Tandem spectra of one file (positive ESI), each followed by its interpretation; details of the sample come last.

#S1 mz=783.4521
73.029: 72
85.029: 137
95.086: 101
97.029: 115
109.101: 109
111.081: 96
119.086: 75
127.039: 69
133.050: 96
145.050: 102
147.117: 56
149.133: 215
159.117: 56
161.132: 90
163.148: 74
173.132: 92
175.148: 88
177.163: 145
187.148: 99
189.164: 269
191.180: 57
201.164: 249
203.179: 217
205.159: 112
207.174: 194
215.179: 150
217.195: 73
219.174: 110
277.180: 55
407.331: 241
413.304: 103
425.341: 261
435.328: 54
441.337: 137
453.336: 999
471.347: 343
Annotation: C41H66O14, [M+H]+: 3-Ara-28-Glc-Bayogenin or an isomer (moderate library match). CC1(C)CCC2(C(=O)OC3OC(CO)C(O)C(O)C3O)CCC3(C)C(=CCC4C5(C)CC(O)C(OC6OCC(O)C(O)C6O)C(C)(CO)C5CCC43C)C2C1. (Lipids and lipid-like molecules > Prenol lipids). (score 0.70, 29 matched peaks). RT = 4.8 min.
Peak formulas, by exact mass: 95.086 = C7H11+ | 109.101 = C8H13+ | 119.086 = C9H11+ | 147.117 = C11H15+ | 159.117 = C12H15+ | 161.132 = C12H17+ | 173.132 = C13H17+ | 175.148 = C13H19+ | 187.148 = C14H19+ | 205.159 = C14H21O+ | 215.179 = C16H23+ | 219.174 = C15H23O+ | 407.331 = C29H43O+ | 453.336 = C30H45O3+ | 471.347 = C30H47O4+

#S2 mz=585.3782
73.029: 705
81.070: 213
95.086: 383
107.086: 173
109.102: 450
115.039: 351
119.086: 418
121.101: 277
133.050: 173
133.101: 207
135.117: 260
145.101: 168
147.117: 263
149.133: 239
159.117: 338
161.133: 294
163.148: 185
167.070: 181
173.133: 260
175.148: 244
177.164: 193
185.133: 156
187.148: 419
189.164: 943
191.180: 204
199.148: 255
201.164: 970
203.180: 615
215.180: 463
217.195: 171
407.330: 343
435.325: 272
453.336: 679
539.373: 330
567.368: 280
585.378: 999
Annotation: Composition C35H53O7+; not identified further. Class: Prenol lipids. (p = 0.99). RT = 4.9 min.
Peak formulas, by exact mass: 73.029 = C3H5O2+ | 81.070 = C6H9+ | 95.086 = C7H11+ | 107.086 = C8H11+ | 109.102 = C8H13+ | 115.039 = C5H7O3+ | 119.086 = C9H11+ | 133.050 = C5H9O4+ | 133.101 = C10H13+ | 145.101 = C11H13+ | 147.117 = C11H15+ | 159.117 = C12H15+ | 161.133 = C12H17+ | 167.070 = C9H11O3+ | 173.133 = C13H17+ | 175.148 = C13H19+ | 185.133 = C14H17+ | 187.148 = C14H19+ | 199.148 = C15H19+ | 215.180 = C16H23+ | 217.195 = C16H25+ | 407.330 = C29H43O+ | 435.325 = C30H43O2+ | 453.336 = C30H45O3+ | 539.373 = C34H51O5+ loss of CH2O2 | 567.368 = C35H51O6+ loss of H2O | 585.378 = C35H53O7+ precursor

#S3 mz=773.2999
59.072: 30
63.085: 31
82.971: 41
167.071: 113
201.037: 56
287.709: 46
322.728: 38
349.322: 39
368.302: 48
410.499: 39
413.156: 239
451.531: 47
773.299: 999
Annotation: No confident match or formula. RT = 4.9 min

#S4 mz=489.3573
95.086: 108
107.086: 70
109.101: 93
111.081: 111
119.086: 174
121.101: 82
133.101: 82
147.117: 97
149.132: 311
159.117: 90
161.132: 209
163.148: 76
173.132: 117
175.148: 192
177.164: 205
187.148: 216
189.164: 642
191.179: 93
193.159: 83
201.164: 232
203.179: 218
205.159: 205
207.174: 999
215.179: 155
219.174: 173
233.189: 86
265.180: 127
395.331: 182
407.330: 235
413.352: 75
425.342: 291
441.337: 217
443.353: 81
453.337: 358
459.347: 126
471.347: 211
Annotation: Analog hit: Maslinic acid | CC1(C)CCC2(C(=O)O)CCC3(C)C(=CCC4C5(C)CC(O)C(O)C(C)(C)C5CCC43C)C2C1 | [M+H]+ | delta +15.9949 | +O. 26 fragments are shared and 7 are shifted. That gives C30H48O5 ([M+H]+). Treat the relationship as a lead only. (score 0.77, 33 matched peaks). RT = 4.9 min.
Peak formulas, by exact mass: 95.086 = C7H11+ | 107.086 = C8H11+ | 109.101 = C8H13+ | 111.081 = C7H11O+ | 119.086 = C9H11+ | 133.101 = C10H13+ | 147.117 = C11H15+ | 159.117 = C12H15+ | 161.132 = C12H17+ | 173.132 = C13H17+ | 175.148 = C13H19+ | 187.148 = C14H19+ | 193.159 = C13H21O+ | 205.159 = C14H21O+ | 207.174 = C14H23O+ | 215.179 = C16H23+ | 219.174 = C15H23O+ | 265.180 = C16H25O3+ | 407.330 = C29H43O+ loss of CH6O4 | 425.342 = C29H45O2+ loss of CH2O2 + H2O | 443.353 = C29H47O3+ loss of CH2O2 | 453.337 = C30H45O3+ loss of 2 H2O

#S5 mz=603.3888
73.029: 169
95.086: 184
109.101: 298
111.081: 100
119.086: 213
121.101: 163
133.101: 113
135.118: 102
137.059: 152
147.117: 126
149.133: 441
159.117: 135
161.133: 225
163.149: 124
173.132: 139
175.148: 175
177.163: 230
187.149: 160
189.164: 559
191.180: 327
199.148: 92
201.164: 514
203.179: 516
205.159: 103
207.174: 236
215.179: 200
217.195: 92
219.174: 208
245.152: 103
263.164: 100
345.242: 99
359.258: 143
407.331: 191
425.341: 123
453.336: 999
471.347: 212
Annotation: Composition C35H55O8+; not identified further. Class: Prenol lipids. (p = 1.00). RT = 4.9 min.
Peak formulas, by exact mass: 73.029 = C3H5O2+ | 95.086 = C7H11+ | 109.101 = C8H13+ | 111.081 = C7H11O+ | 119.086 = C9H11+ | 133.101 = C10H13+ | 137.059 = C8H9O2+ | 147.117 = C11H15+ | 159.117 = C12H15+ | 161.133 = C12H17+ | 173.132 = C13H17+ | 175.148 = C13H19+ | 187.149 = C14H19+ | 199.148 = C15H19+ | 205.159 = C14H21O+ | 207.174 = C14H23O+ | 215.179 = C16H23+ | 217.195 = C16H25+ | 219.174 = C15H23O+ | 263.164 = C16H23O3+ | 345.242 = C22H33O3+ | 359.258 = C23H35O3+ | 407.331 = C29H43O+ | 425.341 = C29H45O2+ | 453.336 = C30H45O3+ | 471.347 = C30H47O4+

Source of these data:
Source: Aralia nudicaulis
Instrument: Orbitrap Fusion
Material: leaf
Setting: botanical garden, adult live plants
Dataset: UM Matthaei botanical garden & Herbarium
